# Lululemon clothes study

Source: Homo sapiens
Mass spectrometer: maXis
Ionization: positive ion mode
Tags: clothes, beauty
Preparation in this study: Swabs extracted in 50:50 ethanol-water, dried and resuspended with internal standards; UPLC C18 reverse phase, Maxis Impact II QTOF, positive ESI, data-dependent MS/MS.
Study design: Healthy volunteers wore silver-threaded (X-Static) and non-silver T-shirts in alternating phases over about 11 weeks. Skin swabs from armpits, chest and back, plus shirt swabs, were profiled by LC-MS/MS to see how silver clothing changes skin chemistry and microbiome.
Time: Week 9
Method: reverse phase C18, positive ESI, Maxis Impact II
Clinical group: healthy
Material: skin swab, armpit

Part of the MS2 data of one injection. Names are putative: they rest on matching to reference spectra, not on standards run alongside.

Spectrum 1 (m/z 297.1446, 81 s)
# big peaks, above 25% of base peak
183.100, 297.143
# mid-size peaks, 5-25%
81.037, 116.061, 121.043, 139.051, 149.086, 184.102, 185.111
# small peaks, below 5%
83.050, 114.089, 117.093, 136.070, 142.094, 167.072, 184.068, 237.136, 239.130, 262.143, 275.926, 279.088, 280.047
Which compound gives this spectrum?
Unassigned.

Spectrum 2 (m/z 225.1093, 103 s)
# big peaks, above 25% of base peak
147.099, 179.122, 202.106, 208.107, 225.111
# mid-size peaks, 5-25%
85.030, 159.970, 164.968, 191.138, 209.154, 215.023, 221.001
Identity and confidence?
No annotation.

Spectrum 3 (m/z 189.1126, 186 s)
# big peaks, above 25% of base peak
189.113 [C9H17O4+ precursor]
# mid-size peaks, 5-25%
97.101 [C7H13+ (C2H4O4 lost)], 125.096 [C8H13O+ (CH2O2 + H2O lost)], 171.102 [C9H15O3+ (H2O lost)]
# small peaks, below 5%
83.087 [C6H11+ (C3H6O4 lost)], 93.068, 98.107, 99.077, 107.086 [C8H11+ (CH6O4 lost)], 109.101, 115.104, 126.099, 135.081 [C9H11O+ (3 H2O lost)], 143.105 [C8H15O2+ (CH2O2 lost)], 144.110, 153.093 [C9H13O2+ (2 H2O lost)], 171.067, 172.105
Annotation?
Azelaic acid, C9H16O4, [M+H]+, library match (level 2). SMILES O=C(O)CCCCCCCC(=O)O In shorthand, FA 9:1;O2.

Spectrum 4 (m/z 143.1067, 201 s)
# big peaks, above 25% of base peak
97.101 [C7H13+ (CH2O2 lost)], 125.095 [C8H13O+ (H2O lost)], 143.106 [C8H15O2+ precursor]
# mid-size peaks, 5-25%
83.081, 83.106, 95.092, 96.089, 97.891, 98.102, 99.004, 107.084 [C8H11+ (2 H2O lost)], 108.086, 120.022, 125.024, 125.046, 126.104
# small peaks, below 5%
124.968
Identity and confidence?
Ion C8H15O2+, likely [M+H]+ of C8H14O2; structure open. (p = 0.91).
Chance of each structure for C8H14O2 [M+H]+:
- CCCC1CCCC(=O)O1 0.25
- 5,5,6-trimethyloxan-2-one, CC1OC(=O)CCC1(C)C 0.06
- 3-methoxy-2-methylidenecyclohexan-1-ol, C=C1C(O)CCCC1OC 0.04
- gamma-Octanolactone, CCCCC1CCC(=O)O1 0.03
- not listed 0.62

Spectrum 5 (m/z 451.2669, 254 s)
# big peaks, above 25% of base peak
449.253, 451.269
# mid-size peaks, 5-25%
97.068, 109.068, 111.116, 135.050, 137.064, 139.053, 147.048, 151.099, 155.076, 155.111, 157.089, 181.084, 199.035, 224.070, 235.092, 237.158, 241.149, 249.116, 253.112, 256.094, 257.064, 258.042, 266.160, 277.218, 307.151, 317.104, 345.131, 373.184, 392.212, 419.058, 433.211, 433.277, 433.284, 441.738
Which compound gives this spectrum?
No confident match or formula.
